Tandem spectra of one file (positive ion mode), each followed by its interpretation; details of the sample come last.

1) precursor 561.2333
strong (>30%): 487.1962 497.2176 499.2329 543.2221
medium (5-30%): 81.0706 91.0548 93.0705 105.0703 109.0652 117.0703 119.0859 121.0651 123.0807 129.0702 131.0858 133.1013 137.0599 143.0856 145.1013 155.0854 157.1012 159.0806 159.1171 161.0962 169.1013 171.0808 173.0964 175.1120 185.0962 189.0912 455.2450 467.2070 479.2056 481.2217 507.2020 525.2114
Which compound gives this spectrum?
Composition C29H37O11+; not identified further. Estimated probability 0.99. Collision energy 27.5.
Peak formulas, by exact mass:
  m/z 543.2221 C29H35O10+ (loss of H2O)
  m/z 525.2114 C29H33O9+ (loss of 2 H2O)
  m/z 507.2020 C29H31O8+ (loss of 3 H2O)
  m/z 499.2329 C28H35O8+ (loss of CH2O3)
  m/z 497.2176 C28H33O8+ (loss of CH2O2 + H2O)
  m/z 487.1962 C26H31O9+ (loss of C3H6O2)
  m/z 481.2217 C28H33O7+ (loss of CH4O4)
  m/z 467.2070 C27H31O7+ (loss of C2H6O4)
  m/z 455.2450 C27H35O6+ (loss of C2H2O5)
  m/z 189.0912 C12H13O2+
  m/z 185.0962 C13H13O+
  m/z 175.1120 C12H15O+
  m/z 173.0964 C12H13O+
  m/z 171.0808 C12H11O+
  m/z 169.1013 C13H13+
  m/z 161.0962 C11H13O+
  m/z 159.1171 C12H15+
  m/z 159.0806 C11H11O+
  m/z 157.1012 C12H13+
  m/z 155.0854 C12H11+
  m/z 145.1013 C11H13+
  m/z 143.0856 C11H11+
  m/z 137.0599 C8H9O2+
  m/z 133.1013 C10H13+
  m/z 131.0858 C10H11+
  m/z 129.0702 C10H9+
  m/z 123.0807 C8H11O+
  m/z 121.0651 C8H9O+
  m/z 119.0859 C9H11+
  m/z 117.0703 C9H9+
  m/z 109.0652 C7H9O+
  m/z 105.0703 C8H9+
  m/z 93.0705 C7H9+
  m/z 91.0548 C7H7+
  m/z 81.0706 C6H9+

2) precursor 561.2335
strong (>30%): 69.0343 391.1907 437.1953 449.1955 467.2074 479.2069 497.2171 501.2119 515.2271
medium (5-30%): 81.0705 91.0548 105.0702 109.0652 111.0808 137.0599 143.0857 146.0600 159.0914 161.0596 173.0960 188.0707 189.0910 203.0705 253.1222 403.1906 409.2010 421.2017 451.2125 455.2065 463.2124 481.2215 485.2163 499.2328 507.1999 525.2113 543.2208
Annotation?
Composition C29H37O11+; not identified further. Estimated probability 0.99. Collision energy 27.5.
Peak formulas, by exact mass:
  m/z 525.2113 C29H33O9+ (loss of 2 H2O)
  m/z 515.2271 C28H35O9+ (loss of CH2O2)
  m/z 501.2119 C27H33O9+ (loss of C2H4O2)
  m/z 499.2328 C28H35O8+ (loss of CH2O3)
  m/z 497.2171 C28H33O8+ (loss of CH2O2 + H2O)
  m/z 485.2163 C27H33O8+ (loss of C2H4O3)
  m/z 481.2215 C28H33O7+ (loss of CH4O4)
  m/z 479.2069 C28H31O7+ (loss of CH6O4)
  m/z 467.2074 C27H31O7+ (loss of C2H6O4)
  m/z 463.2124 C28H31O6+ (loss of CH6O5)
  m/z 455.2065 C26H31O7+ (loss of C3H6O4)
  m/z 451.2125 C27H31O6+ (loss of C2H6O5)
  m/z 449.1955 C27H29O6+ (loss of C2H8O5)
  m/z 437.1953 C26H29O6+ (loss of C3H8O5)
  m/z 421.2017 C26H29O5+ (loss of C3H8O6)
  m/z 409.2010 C25H29O5+ (loss of C4H8O6)
  m/z 403.1906 C26H27O4+ (loss of C3H10O7)
  m/z 391.1907 C25H27O4+ (loss of C4H10O7)
  m/z 253.1222 C17H17O2+
  m/z 203.0705 C12H11O3+
  m/z 189.0910 C12H13O2+
  m/z 173.0960 C12H13O+
  m/z 161.0596 C10H9O2+
  m/z 143.0857 C11H11+
  m/z 137.0599 C8H9O2+
  m/z 111.0808 C7H11O+
  m/z 109.0652 C7H9O+
  m/z 105.0702 C8H9+
  m/z 91.0548 C7H7+
  m/z 81.0705 C6H9+
  m/z 69.0343 C4H5O+

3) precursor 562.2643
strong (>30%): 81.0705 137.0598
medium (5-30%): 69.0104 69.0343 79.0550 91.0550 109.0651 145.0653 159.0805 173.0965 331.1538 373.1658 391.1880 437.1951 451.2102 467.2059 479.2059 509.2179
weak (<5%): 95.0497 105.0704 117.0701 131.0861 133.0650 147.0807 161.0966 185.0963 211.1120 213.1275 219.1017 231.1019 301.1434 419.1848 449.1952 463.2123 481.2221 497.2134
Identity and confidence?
C29H40NO10+; most likely C29H36O10 as [M+NH4]+. No structure assigned. Estimated probability 0.98. Collision energy 27.5.
Peak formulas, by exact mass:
  m/z 509.2179 C29H33O8+ (loss of 2 H2O + NH3)
  m/z 481.2221 C28H33O7+ (loss of CH7NO3)
  m/z 479.2059 C28H31O7+ (loss of CH9NO3)
  m/z 467.2059 C27H31O7+ (loss of C2H9NO3)
  m/z 463.2123 C28H31O6+ (loss of CH9NO4)
  m/z 419.1848 C26H27O5+ (loss of C3H13NO5)
  m/z 373.1658 C21H25O6+ (loss of C8H15NO4)
  m/z 331.1538 C19H23O5+
  m/z 301.1434 C18H21O4+
  m/z 231.1019 C14H15O3+
  m/z 219.1017 C13H15O3+
  m/z 211.1120 C15H15O+
  m/z 173.0965 C12H13O+
  m/z 159.0805 C11H11O+
  m/z 145.0653 C10H9O+
  m/z 137.0598 C8H9O2+
  m/z 109.0651 C7H9O+
  m/z 105.0704 C8H9+
  m/z 91.0550 C7H7+
  m/z 81.0705 C6H9+
  m/z 79.0550 C6H7+
  m/z 69.0343 C4H5O+

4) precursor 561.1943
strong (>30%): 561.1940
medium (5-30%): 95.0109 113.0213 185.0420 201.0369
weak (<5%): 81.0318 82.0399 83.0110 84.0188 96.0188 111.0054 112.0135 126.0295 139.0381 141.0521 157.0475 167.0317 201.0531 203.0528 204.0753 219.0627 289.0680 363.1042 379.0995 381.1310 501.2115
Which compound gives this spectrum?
C26H34NaO12+; most likely C26H34O12 as [M+Na]+. No structure assigned. Estimated probability 0.99. Collision energy 27.5.
Peak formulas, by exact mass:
  m/z 561.1940 C26H34NaO12+ precursor
  m/z 381.1310 C20H22NaO6+ (loss of C6H12O6)
  m/z 379.0995 C16H20NaO9+ (loss of C10H14O3)
  m/z 289.0680 C13H14NaO6+
  m/z 219.0627 C10H12NaO4+
  m/z 204.0753 C10H13NaO3+•
  m/z 203.0528 C6H12NaO6+
  m/z 201.0531 C10H10NaO3+
  m/z 201.0369 C6H10NaO6+
  m/z 185.0420 C6H10NaO5+
  m/z 167.0317 C6H8NaO4+
  m/z 157.0475 C5H10NaO4+
  m/z 141.0521 C5H10NaO3+
  m/z 113.0213 C3H6NaO3+
  m/z 111.0054 C3H4NaO3+
  m/z 95.0109 C3H4NaO2+
  m/z 83.0110 C2H4NaO2+
  m/z 81.0318 C3H6NaO+

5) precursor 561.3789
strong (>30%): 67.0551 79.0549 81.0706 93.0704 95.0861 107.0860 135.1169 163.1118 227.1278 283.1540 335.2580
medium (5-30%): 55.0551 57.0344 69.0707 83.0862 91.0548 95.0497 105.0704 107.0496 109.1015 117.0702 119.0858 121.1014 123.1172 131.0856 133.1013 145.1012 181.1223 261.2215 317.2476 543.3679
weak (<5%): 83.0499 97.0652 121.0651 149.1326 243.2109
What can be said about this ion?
Composition C33H53O7+; not identified further. Estimated probability 0.96. Collision energy 27.5.
Peak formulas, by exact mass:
  m/z 543.3679 C33H51O6+ (loss of H2O)
  m/z 335.2580 C21H35O3+
  m/z 317.2476 C21H33O2+
  m/z 283.1540 C15H23O5+
  m/z 261.2215 C18H29O+
  m/z 243.2109 C18H27+
  m/z 227.1278 C12H19O4+
  m/z 181.1223 C11H17O2+
  m/z 163.1118 C11H15O+
  m/z 149.1326 C11H17+
  m/z 145.1012 C11H13+
  m/z 135.1169 C10H15+
  m/z 133.1013 C10H13+
  m/z 131.0856 C10H11+
  m/z 123.1172 C9H15+
  m/z 121.1014 C9H13+
  m/z 121.0651 C8H9O+
  m/z 119.0858 C9H11+
  m/z 117.0702 C9H9+
  m/z 109.1015 C8H13+
  m/z 107.0860 C8H11+
  m/z 107.0496 C7H7O+
  m/z 105.0704 C8H9+
  m/z 97.0652 C6H9O+
  m/z 95.0861 C7H11+
  m/z 95.0497 C6H7O+
  m/z 93.0704 C7H9+
  m/z 91.0548 C7H7+
  m/z 83.0862 C6H11+
  m/z 83.0499 C5H7O+
  m/z 81.0706 C6H9+
  m/z 79.0549 C6H7+
  m/z 69.0707 C5H9+
  m/z 67.0551 C5H7+
  m/z 57.0344 C3H5O+
  m/z 55.0551 C4H7+

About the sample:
Species named by the depositors: Schisandra chinensis
MS platform: Q Exactive
Title: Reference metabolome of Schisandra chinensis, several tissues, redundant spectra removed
